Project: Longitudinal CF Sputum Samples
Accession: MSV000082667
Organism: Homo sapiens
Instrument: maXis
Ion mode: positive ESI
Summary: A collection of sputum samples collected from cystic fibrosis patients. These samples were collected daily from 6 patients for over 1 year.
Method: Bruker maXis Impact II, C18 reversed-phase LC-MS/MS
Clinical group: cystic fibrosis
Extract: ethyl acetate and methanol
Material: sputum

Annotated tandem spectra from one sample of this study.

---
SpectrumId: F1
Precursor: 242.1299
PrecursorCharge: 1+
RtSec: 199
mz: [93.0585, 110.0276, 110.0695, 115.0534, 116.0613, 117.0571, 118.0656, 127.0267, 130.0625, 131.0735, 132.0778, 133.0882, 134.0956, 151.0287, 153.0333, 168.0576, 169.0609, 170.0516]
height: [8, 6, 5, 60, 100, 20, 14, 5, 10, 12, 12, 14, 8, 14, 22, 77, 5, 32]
ann: [null, null, null, "C9H7+ loss of C4H14ClNO", "C9H8+•", null, null, null, null, null, null, null, "C9H12N+ loss of C4H9ClO", null, "C8H8ClN+•", null, null, null]
Call: Best structure, with high confidence: threo-Dihydrobupropion, CC(NC(C)(C)C)C(O)c1cccc(Cl)c1 (C13H20ClNO, [M+H]+). Likely class: Benzene and substituted derivatives.
Chance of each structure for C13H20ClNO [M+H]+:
  threo-Dihydrobupropion, CC(NC(C)(C)C)C(O)c1cccc(Cl)c1, p=0.94
  none of these, p=0.06

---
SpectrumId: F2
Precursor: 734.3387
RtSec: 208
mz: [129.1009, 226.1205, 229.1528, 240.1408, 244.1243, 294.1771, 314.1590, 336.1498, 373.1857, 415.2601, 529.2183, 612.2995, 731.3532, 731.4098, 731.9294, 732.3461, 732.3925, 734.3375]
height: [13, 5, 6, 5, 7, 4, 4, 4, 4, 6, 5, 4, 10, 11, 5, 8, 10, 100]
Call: No confident match or formula.

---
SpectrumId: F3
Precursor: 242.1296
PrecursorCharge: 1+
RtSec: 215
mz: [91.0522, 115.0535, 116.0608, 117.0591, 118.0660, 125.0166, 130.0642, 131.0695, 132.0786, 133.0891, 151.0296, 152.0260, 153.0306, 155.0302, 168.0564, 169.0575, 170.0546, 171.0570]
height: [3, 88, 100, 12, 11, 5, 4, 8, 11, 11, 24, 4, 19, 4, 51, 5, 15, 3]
ann: [null, "C9H7+ loss of C4H14ClNO", "C9H8+•", null, null, null, null, null, null, null, null, null, null, null, "C9H11ClN+ loss of C4H10O", null, null, null]
Call: Best structure, with high confidence: threo-Dihydrobupropion, CC(NC(C)(C)C)C(O)c1cccc(Cl)c1 (C13H20ClNO, [M+H]+). Likely class: Benzene and substituted derivatives.
Chance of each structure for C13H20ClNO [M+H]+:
  threo-Dihydrobupropion, CC(NC(C)(C)C)C(O)c1cccc(Cl)c1, p=0.96
  none of these, p=0.04

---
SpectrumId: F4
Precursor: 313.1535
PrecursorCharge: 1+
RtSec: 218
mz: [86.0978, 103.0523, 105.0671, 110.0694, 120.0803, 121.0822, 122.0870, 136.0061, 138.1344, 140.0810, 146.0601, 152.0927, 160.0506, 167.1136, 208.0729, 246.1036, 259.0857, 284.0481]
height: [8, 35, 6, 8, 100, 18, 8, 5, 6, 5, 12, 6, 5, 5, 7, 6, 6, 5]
ann: [null, null, null, null, "C8H10N+ loss of C10H11NO3", null, null, null, null, null, "C9H8NO+ loss of C9H13NO2", null, null, null, null, null, null, null]
Call: Likely formula C18H20N2O3 ([M+H]+, ion C18H21N2O3+). Likely class: Carboxylic acids and derivatives.
Chance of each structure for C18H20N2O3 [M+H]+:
  Phe-Phe, NC(Cc1ccccc1)C(=O)NC(Cc1ccccc1)C(=O)O, p=0.36
  none of these, p=0.64

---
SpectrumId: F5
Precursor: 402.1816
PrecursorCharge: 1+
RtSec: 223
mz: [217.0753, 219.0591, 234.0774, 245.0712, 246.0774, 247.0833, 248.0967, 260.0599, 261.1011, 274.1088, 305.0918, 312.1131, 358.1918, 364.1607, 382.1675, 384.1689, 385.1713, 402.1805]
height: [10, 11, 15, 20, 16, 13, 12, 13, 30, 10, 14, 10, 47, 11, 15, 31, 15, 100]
ann: [null, "C16H8F+ loss of C5H17N3O4", "C15H10N2O+•", "C13H10FN2O2+ loss of C8H15NO2", "C13H11FN2O2+•", "C13H13NO4+•", null, null, "C14H14FN2O2+ loss of C7H11NO2", null, "C15H14FN2O4+ loss of C6H11N", "C17H15FN3O2+ loss of C4H10O2", "C20H25FN3O2+ loss of CO2", null, null, "C21H23FN3O3+ loss of H2O", null, "C21H25FN3O4+ precursor"]
Call: C21H24FN3O4, [M+H]+: moxifloxacin or an isomer (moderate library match). COc1c(N2CC3CCCNC3C2)c(F)cc2c(=O)c(C(=O)O)cn(C3CC3)c12. Class: Organoheterocyclic compounds / Quinolines and derivatives.

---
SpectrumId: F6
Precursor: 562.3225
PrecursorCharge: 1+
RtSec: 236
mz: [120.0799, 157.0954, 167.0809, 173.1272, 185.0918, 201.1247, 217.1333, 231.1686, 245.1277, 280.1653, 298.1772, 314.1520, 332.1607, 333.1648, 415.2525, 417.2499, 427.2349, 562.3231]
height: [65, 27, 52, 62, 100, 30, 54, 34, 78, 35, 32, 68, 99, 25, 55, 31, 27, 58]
ann: ["C8H10N+", "C7H13N2O2+", "C8H11N2O2+", "C8H17N2O2+", "C8H13N2O3+", "C12H15N3+•", null, "C11H23N2O3+", "C14H17N2O2+", null, null, null, "C19H24O5+•", null, "C19H35N4O6+ loss of C9H9NO", null, "C26H29N5O+•", "C28H44N5O7+ precursor"]
Call: Likely formula C28H43N5O7 ([M+H]+, ion C28H44N5O7+). Likely class: Polypeptides.
Chance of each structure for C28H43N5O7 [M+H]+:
  CCC(C)C(NC(=O)C(CO)NC(=O)C1CCCN1C(=O)C(N)Cc1ccccc1)C(=O)NC(C(=O)O)C(C)C (in silico), p=0.07
  CC(C)CC(NC(=O)C(CO)NC(=O)C1CCCN1C(=O)C(N)Cc1ccccc1)C(=O)NC(C(=O)O)C(C)C (in silico), p=0.05
  none of these, p=0.88

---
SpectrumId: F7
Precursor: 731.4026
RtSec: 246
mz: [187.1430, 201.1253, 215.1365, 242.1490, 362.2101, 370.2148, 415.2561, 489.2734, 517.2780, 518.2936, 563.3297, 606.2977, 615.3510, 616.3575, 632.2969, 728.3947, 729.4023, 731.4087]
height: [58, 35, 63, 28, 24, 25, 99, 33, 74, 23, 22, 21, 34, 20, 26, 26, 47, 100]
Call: Unknown.

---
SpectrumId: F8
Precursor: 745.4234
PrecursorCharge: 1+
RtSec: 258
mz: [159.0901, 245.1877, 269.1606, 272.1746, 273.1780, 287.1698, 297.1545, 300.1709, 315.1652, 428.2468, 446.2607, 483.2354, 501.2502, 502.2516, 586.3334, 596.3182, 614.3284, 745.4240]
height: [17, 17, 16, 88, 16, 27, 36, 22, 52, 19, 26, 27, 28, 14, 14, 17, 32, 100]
ann: ["C10H11N2+", "C17H25O+", "C14H23NO4+•", "C16H22N3O+", null, null, null, "C19H24O3+•", null, "C19H34N5O6+", null, "C28H35O7+", "C20H35N7O8+•", null, null, null, null, "C36H57N8O9+ precursor"]
Call: Likely formula C36H56N8O9 ([M+H]+, ion C36H57N8O9+). Likely class: Polypeptides.

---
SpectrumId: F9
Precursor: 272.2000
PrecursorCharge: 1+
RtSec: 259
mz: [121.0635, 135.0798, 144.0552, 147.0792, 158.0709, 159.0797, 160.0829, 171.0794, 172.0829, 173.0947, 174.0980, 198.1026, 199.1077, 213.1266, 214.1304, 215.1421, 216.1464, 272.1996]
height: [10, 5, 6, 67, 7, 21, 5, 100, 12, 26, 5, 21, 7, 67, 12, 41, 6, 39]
ann: ["C8H9O+ loss of C10H17N", "C9H11O+ loss of C9H15N", null, "C10H11O+ loss of C8H15N", null, "C11H11O+ loss of C7H15N", null, "C12H11O+ loss of C6H15N", null, "C12H13O+ loss of C6H13N", null, "C14H14O+•", null, "C15H17O+ loss of C3H9N", null, "C15H19O+ loss of C3H7N", null, "C18H26NO+ precursor"]
Call: Composition C18H26NO+; not identified further. Likely class: Morphinans.

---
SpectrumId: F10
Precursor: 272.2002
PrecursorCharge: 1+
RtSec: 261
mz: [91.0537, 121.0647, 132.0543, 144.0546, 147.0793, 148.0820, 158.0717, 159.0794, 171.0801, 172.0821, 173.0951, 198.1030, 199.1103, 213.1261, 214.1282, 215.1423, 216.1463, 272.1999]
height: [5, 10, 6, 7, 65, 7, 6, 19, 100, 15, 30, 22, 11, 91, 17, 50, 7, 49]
ann: ["C7H7+ loss of C11H19NO", "C8H9O+ loss of C10H17N", null, null, "C10H11O+ loss of C8H15N", null, null, "C11H11O+ loss of C7H15N", "C12H11O+ loss of C6H15N", null, "C12H13O+ loss of C6H13N", "C14H14O+•", "C14H15O+ loss of C4H11N", "C15H17O+ loss of C3H9N", null, "C15H19O+ loss of C3H7N", null, "C18H26NO+ precursor"]
Call: Composition C18H26NO+; not identified further. Likely class: Morphinans.

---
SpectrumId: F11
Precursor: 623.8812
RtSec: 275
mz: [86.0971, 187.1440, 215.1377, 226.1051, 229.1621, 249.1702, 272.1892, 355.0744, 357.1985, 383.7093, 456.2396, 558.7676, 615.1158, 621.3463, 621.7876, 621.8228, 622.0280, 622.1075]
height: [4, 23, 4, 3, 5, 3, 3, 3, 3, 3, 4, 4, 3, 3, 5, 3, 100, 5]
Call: No confident match or formula.

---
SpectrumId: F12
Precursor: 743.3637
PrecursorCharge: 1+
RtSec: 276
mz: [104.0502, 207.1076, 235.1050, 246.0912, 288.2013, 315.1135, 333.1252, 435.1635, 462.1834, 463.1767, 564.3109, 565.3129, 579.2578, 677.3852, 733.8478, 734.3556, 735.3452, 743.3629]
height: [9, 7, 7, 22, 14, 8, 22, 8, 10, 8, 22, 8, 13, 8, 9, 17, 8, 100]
ann: ["C4H7FNO+", null, null, null, null, null, null, null, null, null, null, null, null, "C40H47F2N8+ loss of H2O2S", null, null, null, "C40H49F2N8O2S+ precursor"]
Call: Formula C40H48F2N8O2S ([M+H]+), rings plus double bonds: 20. No structure assigned.

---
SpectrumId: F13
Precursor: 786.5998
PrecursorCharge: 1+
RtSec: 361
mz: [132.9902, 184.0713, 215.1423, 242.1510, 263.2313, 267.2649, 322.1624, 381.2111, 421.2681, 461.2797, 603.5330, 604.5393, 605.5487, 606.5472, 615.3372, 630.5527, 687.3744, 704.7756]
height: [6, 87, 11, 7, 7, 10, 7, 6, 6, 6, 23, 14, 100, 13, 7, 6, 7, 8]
ann: [null, null, "C15H19O+", "C9H25NO4P+", null, null, "C17H24NO5+", null, "C21H42O6P+", null, "C39H71O4+ loss of C5H14NO4P", null, null, null, null, "C37H77NO4P+ loss of C7H8O4", null, null]
Call: [M+H]+ of PC 36:2, C44H84NO8P (rule-based lipid annotation).

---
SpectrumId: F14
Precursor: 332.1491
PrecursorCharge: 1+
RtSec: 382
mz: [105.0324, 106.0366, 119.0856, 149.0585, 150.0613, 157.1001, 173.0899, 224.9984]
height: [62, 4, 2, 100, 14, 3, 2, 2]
ann: ["C7H5O+ benzoyl", null, null, "C9H9O2+ loss of C9H13NO3", null, null, null, null]
Call: Best structure, with high confidence: Diethylene glycol dibenzoate, O=C(OCCOCCOC(=O)c1ccccc1)c1ccccc1 (C18H18O5, [M+NH4]+). Likely class: Benzene and substituted derivatives.
Chance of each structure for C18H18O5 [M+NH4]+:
  Diethylene glycol dibenzoate, O=C(OCCOCCOC(=O)c1ccccc1)c1ccccc1, p=0.96
  none of these, p=0.04

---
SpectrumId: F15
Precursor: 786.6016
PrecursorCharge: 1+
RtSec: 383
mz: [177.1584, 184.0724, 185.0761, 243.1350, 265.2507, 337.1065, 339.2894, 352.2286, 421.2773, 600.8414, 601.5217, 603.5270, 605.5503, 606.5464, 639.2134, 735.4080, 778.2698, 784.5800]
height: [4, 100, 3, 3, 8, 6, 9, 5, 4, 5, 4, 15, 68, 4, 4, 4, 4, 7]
ann: [null, null, null, null, "C18H33O+", null, null, null, null, null, null, null, "C42H71NO+•", null, null, null, null, null]
Call: Fragments are those of a phosphatidylcholine. Mass fits PC 36:2, C44H84NO8P, as [M+H]+.

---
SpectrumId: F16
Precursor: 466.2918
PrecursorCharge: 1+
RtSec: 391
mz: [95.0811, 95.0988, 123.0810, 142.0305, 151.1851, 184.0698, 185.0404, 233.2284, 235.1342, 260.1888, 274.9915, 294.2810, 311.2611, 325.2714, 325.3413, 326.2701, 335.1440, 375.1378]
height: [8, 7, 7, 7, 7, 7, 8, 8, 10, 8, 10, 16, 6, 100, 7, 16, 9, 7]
ann: [null, null, null, null, null, null, null, null, "C17H17N+•", null, null, null, null, "C20H37O3+ loss of C2H8NO4P", null, null, null, null]
Call: Composition C22H45NO7P+; not identified further. Likely class: Glycerophospholipids.

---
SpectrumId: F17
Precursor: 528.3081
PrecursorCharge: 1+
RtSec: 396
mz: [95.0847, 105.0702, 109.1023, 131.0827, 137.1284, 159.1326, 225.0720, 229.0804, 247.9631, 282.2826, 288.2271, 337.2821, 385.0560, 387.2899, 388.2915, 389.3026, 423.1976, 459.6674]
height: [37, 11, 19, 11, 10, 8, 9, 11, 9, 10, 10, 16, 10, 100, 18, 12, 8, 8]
ann: ["C7H11+", "C8H9+", null, null, null, null, null, null, null, null, null, null, null, null, null, "C25H41O3+ loss of C2H6NO4P", null, null]
Call: [M+H]+ of LPE 22:5, C27H46NO7P (rule-based lipid annotation).

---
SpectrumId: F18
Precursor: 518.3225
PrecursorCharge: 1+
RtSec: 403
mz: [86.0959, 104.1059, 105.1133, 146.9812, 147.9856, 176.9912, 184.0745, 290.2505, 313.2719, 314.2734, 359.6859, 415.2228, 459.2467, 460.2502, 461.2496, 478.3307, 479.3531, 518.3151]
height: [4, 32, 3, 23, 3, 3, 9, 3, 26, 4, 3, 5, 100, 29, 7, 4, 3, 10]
ann: ["C5H12N+", "C5H14NO+", null, "C2H5NaO4P+", null, "C3H7NaO5P+", null, null, "C19H37O3+", null, null, null, "C21H41NaO7P+ loss of C3H9N", null, null, null, null, "C24H50NNaO7P+ precursor"]
Call: Tentative: LPC 16:0 (C24H50NO7P, [M+Na]+). Compound class: lysophosphatidylcholine.

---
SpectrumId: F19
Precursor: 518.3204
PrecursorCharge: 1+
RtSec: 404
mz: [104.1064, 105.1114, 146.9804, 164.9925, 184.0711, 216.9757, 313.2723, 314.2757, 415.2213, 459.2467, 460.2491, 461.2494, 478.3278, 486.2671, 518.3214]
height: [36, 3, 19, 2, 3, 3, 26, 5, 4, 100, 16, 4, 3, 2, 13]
ann: ["C5H14NO+", null, "C2H5NaO4P+", null, null, null, "C19H37O3+", null, null, "C21H41NaO7P+ loss of C3H9N", null, null, null, null, "C24H50NNaO7P+ precursor"]
Call: Lipid LPC 16:0 (C24H50NO7P, [M+Na]+); chains and positions are not fixed.

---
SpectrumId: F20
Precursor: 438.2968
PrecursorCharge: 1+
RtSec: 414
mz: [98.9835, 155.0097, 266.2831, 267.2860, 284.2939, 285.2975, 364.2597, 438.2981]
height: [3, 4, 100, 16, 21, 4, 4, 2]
ann: ["H4O4P+", "C3H8O5P+", "C18H36N+ loss of C3H9O6P", null, "C18H38NO+ loss of C3H7O5P", null, "C18H39NO4P+ loss of C3H6O2", "C21H45NO6P+ precursor"]
Call: Lipid LPE O-16:1 (C21H44NO6P, [M+H]+), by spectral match. Class: ether lysophosphatidylethanolamine.

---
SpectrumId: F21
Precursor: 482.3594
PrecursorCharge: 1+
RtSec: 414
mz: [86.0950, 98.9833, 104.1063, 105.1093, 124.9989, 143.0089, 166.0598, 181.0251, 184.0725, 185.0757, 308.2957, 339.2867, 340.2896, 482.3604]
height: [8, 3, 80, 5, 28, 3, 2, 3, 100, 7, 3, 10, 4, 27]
ann: ["C5H12N+", null, "C5H14NO+", null, "C2H6O4P+", null, null, null, null, null, null, "C21H39O3+ loss of C3H14NO3P", null, "C24H53NO6P+ precursor"]
Call: Composition C24H53NO6P+; not identified further. Likely class: Glycerophospholipids.

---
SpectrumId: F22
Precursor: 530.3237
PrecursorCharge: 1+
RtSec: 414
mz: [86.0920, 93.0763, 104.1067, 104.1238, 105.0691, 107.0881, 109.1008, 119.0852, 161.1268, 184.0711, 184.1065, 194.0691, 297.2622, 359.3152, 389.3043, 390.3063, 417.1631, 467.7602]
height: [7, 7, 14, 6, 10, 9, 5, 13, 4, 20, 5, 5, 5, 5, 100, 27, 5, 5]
ann: [null, null, "C5H14NO+", null, "C8H9+", null, "C8H13+", "C9H11+", null, null, null, null, null, null, "C25H41O3+ loss of C2H8NO4P", null, null, null]
Call: Composition C27H49NO7P+; not identified further. Likely class: Glycerophospholipids.

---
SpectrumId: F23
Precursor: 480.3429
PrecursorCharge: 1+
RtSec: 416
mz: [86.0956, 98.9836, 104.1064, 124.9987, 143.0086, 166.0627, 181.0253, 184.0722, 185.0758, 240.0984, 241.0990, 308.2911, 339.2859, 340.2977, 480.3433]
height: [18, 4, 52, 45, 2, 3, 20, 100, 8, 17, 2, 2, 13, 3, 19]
ann: ["C5H12N+", null, "C5H14NO+", "C2H6O4P+", null, null, "C5H10O5P+", null, null, "C8H19NO5P+", null, null, "C21H39O3+ loss of C3H12NO3P", null, "C24H51NO6P+ precursor"]
Call: Composition C24H51NO6P+; not identified further. Likely class: Glycerophospholipids.

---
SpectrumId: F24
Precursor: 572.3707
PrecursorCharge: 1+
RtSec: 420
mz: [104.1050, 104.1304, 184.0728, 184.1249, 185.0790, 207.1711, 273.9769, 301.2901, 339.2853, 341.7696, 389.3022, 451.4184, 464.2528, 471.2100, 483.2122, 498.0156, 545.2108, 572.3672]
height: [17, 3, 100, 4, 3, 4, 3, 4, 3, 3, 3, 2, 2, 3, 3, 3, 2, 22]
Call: Level 3: LPC 22:4 | C30H54NO7P | [M+H]+. Double-bond position and branching are not determined.

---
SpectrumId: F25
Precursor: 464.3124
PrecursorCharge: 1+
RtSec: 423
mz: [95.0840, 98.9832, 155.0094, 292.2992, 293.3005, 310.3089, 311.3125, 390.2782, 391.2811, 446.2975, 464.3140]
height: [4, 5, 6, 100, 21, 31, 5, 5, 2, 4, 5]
ann: [null, null, "C3H8O5P+", "C20H38N+ loss of C3H9O6P", null, "C20H40NO+ loss of C3H7O5P", null, null, null, null, "C23H47NO6P+ precursor"]
Call: C23H46NO6P, seen as [M+H]+: LPE O-18:2. (ether lysophosphatidylethanolamine)

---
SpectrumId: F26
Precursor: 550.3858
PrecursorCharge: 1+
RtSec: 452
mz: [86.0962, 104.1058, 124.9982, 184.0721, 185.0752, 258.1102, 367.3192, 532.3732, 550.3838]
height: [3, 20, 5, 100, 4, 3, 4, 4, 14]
ann: [null, "C5H14NO+", "C2H6O4P+", null, null, null, "C23H43O3+ loss of C5H14NO4P", "C28H55NO6P+ loss of H2O", "C28H57NO7P+ precursor"]
Call: Level 3: LPC 20:1 | C28H56NO7P | [M+H]+.

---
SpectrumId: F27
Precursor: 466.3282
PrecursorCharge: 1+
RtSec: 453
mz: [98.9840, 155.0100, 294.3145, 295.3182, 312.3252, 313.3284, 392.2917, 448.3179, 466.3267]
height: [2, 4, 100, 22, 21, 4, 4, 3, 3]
ann: [null, null, "C20H40N+ loss of C3H9O6P", null, "C20H42NO+ loss of C3H7O5P", null, null, null, "C23H49NO6P+ precursor"]
Call: Likely formula C23H48NO6P ([M+H]+, ion C23H49NO6P+). Likely class: Glycerophospholipids.
Chance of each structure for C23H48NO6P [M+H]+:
  CCCCCCCCC=CCCCCCCCCNCCOP(=O)(O)OCC(O)CO (in silico), p=0.09
  none of these, p=0.91

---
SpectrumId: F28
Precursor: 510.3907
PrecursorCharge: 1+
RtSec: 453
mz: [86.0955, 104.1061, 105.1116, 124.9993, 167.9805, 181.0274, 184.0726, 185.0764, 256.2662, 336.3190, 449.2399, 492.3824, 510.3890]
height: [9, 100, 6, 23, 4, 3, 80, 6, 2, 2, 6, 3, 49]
ann: ["C5H12N+", "C5H14NO+", null, "C2H6O4P+", null, null, null, null, null, null, null, null, "C26H57NO6P+ precursor"]
Call: [M+H]+ of LPC O-18:0, C26H56NO6P; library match, given at the level the spectrum supports. (ether lysophosphatidylcholine)

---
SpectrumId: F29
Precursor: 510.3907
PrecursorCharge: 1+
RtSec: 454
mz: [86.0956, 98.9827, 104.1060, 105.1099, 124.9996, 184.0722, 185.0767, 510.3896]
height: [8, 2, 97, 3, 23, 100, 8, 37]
ann: ["C5H12N+", null, "C5H14NO+", null, "C2H6O4P+", null, null, "C26H57NO6P+ precursor"]
Call: LPC O-18:0, C26H56NO6P, [M+H]+ (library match). Belongs to ether lysophosphatidylcholine.
